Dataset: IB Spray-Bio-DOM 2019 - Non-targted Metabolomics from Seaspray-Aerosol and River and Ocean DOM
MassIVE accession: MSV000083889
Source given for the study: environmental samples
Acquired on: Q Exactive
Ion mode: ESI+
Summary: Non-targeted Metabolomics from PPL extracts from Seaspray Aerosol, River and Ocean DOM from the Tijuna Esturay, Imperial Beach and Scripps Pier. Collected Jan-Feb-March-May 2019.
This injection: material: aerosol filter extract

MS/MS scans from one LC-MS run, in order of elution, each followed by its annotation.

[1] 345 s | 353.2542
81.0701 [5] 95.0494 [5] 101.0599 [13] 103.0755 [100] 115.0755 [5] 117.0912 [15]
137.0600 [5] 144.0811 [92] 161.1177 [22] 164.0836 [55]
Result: C17H37O7+; most likely C17H36O7 as [M+H]+. No structure assigned.
Peak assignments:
- 81.0701 C6H9+
- 95.0494 C6H7O+
- 101.0599 C5H9O2+
- 103.0755 C5H11O2+
- 115.0755 C6H11O2+
- 117.0912 C6H13O2+
- 137.0600 C8H9O2+
- 161.1177 C8H17O3+
- 164.0836 C10H12O2+•

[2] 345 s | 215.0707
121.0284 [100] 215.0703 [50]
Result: C13H11O3+; most likely C13H10O3 as [M+H]+. No structure assigned. Likely class: Benzene and substituted derivatives.
Peak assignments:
- 121.0284 C7H5O2+
- 215.0703 precursor
Possible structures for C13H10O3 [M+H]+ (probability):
- Phenyl salicylate, O=C(Oc1ccccc1)c1ccccc1O: 0.15
- 4,4'-Dihydroxybenzophenone, O=C(c1ccc(O)cc1)c1ccc(O)cc1: 0.10
- 2,4'-Dihydroxybenzophenone, O=C(c1ccc(O)cc1)c1ccccc1O: 0.05
- not listed: 0.70

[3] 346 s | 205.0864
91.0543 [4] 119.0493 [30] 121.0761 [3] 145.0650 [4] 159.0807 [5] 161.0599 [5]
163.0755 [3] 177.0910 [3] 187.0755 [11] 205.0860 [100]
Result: The ion is C12H13O3+.
Peak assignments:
- 91.0543 C7H7+
- 119.0493 C8H7O+
- 145.0650 C10H9O+
- 159.0807 C11H11O+
- 161.0599 C10H9O2+
- 163.0755 C10H11O2+
- 177.0910 C11H13O2+
- 187.0755 C12H11O2+
- 205.0860 precursor

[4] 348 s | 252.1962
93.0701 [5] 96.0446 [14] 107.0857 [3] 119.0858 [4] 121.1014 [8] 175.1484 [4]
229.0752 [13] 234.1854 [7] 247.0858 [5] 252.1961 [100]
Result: The ion is C15H26NO2+.
Peak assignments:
- 93.0701 C7H9+
- 96.0446 C5H6NO+
- 107.0857 C8H11+
- 119.0858 C9H11+
- 121.1014 C9H13+
- 175.1484 C13H19+
- 234.1854 C15H24NO+
- 252.1961 precursor

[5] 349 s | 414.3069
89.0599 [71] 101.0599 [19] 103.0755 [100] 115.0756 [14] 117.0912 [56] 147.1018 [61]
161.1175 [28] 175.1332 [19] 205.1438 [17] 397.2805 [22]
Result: C19H44NO8+; most likely C19H40O8 as [M+NH4]+. No structure assigned.
Peak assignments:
- 89.0599 C4H9O2+
- 101.0599 C5H9O2+
- 103.0755 C5H11O2+
- 115.0756 C6H11O2+
- 117.0912 C6H13O2+
- 147.1018 C7H15O3+
- 161.1175 C8H17O3+
- 175.1332 C9H19O3+
- 205.1438 C10H21O4+
- 397.2805 C19H41O8+

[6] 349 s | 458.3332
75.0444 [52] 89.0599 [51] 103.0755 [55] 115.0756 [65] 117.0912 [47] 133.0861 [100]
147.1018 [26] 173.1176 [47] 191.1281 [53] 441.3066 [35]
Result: C21H48NO9+; most likely C21H44O9 as [M+NH4]+. No structure assigned. Likely class: Organooxygen compounds.
Peak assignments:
- 75.0444 C3H7O2+
- 89.0599 C4H9O2+
- 103.0755 C5H11O2+
- 115.0756 C6H11O2+
- 117.0912 C6H13O2+
- 133.0861 C6H13O3+
- 147.1018 C7H15O3+
- 173.1176 C9H17O3+
- 191.1281 C9H19O4+
- 441.3066 C21H45O9+

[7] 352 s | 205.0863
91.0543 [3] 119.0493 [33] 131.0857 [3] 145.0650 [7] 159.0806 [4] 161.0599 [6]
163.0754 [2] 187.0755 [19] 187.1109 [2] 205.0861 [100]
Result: The ion is C12H13O3+.
Peak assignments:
- 91.0543 C7H7+
- 119.0493 C8H7O+
- 131.0857 C10H11+
- 145.0650 C10H9O+
- 159.0806 C11H11O+
- 161.0599 C10H9O2+
- 163.0754 C10H11O2+
- 187.0755 C12H11O2+
- 205.0861 precursor

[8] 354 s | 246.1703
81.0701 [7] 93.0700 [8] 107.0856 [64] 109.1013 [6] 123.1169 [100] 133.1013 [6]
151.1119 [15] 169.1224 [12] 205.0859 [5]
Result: The ion is C12H24NO4+. Likely class: Prenol lipids.
Peak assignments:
- 81.0701 C6H9+
- 93.0700 C7H9+
- 107.0856 C8H11+
- 109.1013 C8H13+
- 123.1169 C9H15+
- 133.1013 C10H13+
- 151.1119 C10H15O+
- 169.1224 C10H17O2+

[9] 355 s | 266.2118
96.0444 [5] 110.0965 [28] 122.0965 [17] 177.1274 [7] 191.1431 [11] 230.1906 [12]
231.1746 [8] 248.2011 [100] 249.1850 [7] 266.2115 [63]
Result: C16H28NO2+; most likely C16H27NO2 as [M+H]+. No structure assigned.
Peak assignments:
- 96.0444 C5H6NO+
- 110.0965 C7H12N+
- 122.0965 C8H12N+
- 177.1274 C12H17O+
- 191.1431 C13H19O+
- 230.1906 C16H24N+
- 231.1746 C16H23O+
- 248.2011 C16H26NO+
- 249.1850 C16H25O2+
- 266.2115 precursor

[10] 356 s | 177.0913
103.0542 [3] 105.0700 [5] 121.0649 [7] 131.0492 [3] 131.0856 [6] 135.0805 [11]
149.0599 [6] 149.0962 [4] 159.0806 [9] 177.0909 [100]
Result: The ion is C11H13O2+.
Peak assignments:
- 103.0542 C8H7+
- 105.0700 C8H9+
- 121.0649 C8H9O+
- 131.0492 C9H7O+
- 131.0856 C10H11+
- 135.0805 C9H11O+
- 149.0599 C9H9O2+
- 149.0962 C10H13O+
- 159.0806 C11H11O+
- 177.0909 precursor

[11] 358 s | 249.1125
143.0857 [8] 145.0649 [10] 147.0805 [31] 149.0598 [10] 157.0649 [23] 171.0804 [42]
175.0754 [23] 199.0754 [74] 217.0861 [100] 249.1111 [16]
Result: C14H17O4+; most likely C14H16O4 as [M+H]+. No structure assigned.
Peak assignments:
- 143.0857 C11H11+
- 145.0649 C10H9O+
- 147.0805 C10H11O+
- 149.0598 C9H9O2+
- 157.0649 C11H9O+
- 171.0804 C12H11O+
- 175.0754 C11H11O2+
- 199.0754 C13H11O2+
- 217.0861 C13H13O3+
- 249.1111 precursor

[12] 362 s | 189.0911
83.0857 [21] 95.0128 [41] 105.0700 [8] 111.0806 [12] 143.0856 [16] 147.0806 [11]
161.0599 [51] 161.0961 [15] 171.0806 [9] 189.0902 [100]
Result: The ion is C12H13O2+.
Peak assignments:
- 95.0128 C5H3O2+
- 105.0700 C8H9+
- 143.0856 C11H11+
- 147.0806 C10H11O+
- 161.0599 C10H9O2+
- 161.0961 C11H13O+
- 171.0806 C12H11O+
- 189.0902 precursor

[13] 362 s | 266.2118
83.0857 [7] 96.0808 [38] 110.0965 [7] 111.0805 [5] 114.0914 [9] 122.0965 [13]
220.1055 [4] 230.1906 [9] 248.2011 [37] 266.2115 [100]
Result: The ion is C16H28NO2+.
Peak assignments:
- 83.0857 C6H11+
- 96.0808 C6H10N+
- 110.0965 C7H12N+
- 111.0805 C7H11O+
- 114.0914 C6H12NO+
- 122.0965 C8H12N+
- 230.1906 C16H24N+
- 248.2011 C16H26NO+
- 266.2115 precursor

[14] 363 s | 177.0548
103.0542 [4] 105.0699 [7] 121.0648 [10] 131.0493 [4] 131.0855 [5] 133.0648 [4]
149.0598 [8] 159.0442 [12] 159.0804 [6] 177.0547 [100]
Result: The ion is C10H9O3+.
Peak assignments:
- 103.0542 C8H7+
- 105.0699 C8H9+
- 121.0648 C8H9O+
- 131.0493 C9H7O+
- 133.0648 C9H9O+
- 149.0598 C9H9O2+
- 159.0442 C10H7O2+
- 177.0547 precursor

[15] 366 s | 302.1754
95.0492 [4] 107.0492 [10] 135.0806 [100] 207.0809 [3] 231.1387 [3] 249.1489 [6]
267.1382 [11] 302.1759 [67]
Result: The ion is C18H24NO3+. Likely class: Benzene and substituted derivatives.
Peak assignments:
- 107.0492 C7H7O+
- 135.0806 C9H11O+
- 249.1489 C15H21O3+
- 267.1382 C18H19O2+
- 302.1759 precursor

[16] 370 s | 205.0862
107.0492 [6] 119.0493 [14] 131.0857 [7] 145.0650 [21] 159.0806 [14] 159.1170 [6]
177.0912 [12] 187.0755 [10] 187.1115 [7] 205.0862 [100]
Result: The ion is C12H13O3+.
Peak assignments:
- 107.0492 C7H7O+
- 119.0493 C8H7O+
- 131.0857 C10H11+
- 145.0650 C10H9O+
- 159.0806 C11H11O+
- 177.0912 C11H13O2+
- 187.0755 C12H11O2+
- 205.0862 precursor

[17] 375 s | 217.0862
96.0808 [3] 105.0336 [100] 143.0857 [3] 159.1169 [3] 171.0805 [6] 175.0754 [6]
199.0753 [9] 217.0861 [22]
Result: The ion is C13H13O3+.
Peak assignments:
- 105.0336 C7H5O+
- 171.0805 C12H11O+
- 175.0754 C11H11O2+
- 199.0753 C13H11O2+
- 217.0861 precursor

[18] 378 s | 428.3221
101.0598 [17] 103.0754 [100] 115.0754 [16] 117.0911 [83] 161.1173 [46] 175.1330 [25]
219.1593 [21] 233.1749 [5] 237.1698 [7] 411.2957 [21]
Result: C20H46NO8+; most likely C20H42O8 as [M+NH4]+. No structure assigned. Likely class: Glycerolipids.
Peak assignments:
- 101.0598 C5H9O2+
- 103.0754 C5H11O2+
- 115.0754 C6H11O2+
- 117.0911 C6H13O2+
- 161.1173 C8H17O3+
- 175.1330 C9H19O3+
- 219.1593 C11H23O4+
- 233.1749 C12H25O4+
- 237.1698 C11H25O5+
- 411.2957 C20H43O8+

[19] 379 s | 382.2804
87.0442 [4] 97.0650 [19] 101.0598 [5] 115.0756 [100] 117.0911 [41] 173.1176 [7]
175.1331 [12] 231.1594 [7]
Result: C18H40NO7+; most likely C18H36O7 as [M+NH4]+. No structure assigned. Likely class: Organooxygen compounds.
Peak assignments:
- 87.0442 C4H7O2+
- 97.0650 C6H9O+
- 101.0598 C5H9O2+
- 115.0756 C6H11O2+
- 117.0911 C6H13O2+
- 173.1176 C9H17O3+
- 175.1331 C9H19O3+
Possible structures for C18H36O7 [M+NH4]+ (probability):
- CC(O)COC(C)COC(C)COC(C)COC(C)COCC1CO1 (in silico): 0.07
- CC(O)COC(C)COCC(C)OCC(C)OCC1COC(C)(C)O1: 0.04
- CC(=O)COCC(C)OCC(C)OCC(C)OCC(C)OCC(C)O (in silico): 0.03
- not listed: 0.86

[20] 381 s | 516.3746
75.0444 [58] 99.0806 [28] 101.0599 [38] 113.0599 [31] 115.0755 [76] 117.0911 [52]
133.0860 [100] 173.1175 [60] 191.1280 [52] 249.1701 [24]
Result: C24H54NO10+; most likely C24H50O10 as [M+NH4]+. No structure assigned.
Peak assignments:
- 75.0444 C3H7O2+
- 99.0806 C6H11O+
- 101.0599 C5H9O2+
- 113.0599 C6H9O2+
- 115.0755 C6H11O2+
- 117.0911 C6H13O2+
- 133.0860 C6H13O3+
- 173.1175 C9H17O3+
- 191.1280 C9H19O4+
- 249.1701 C12H25O5+
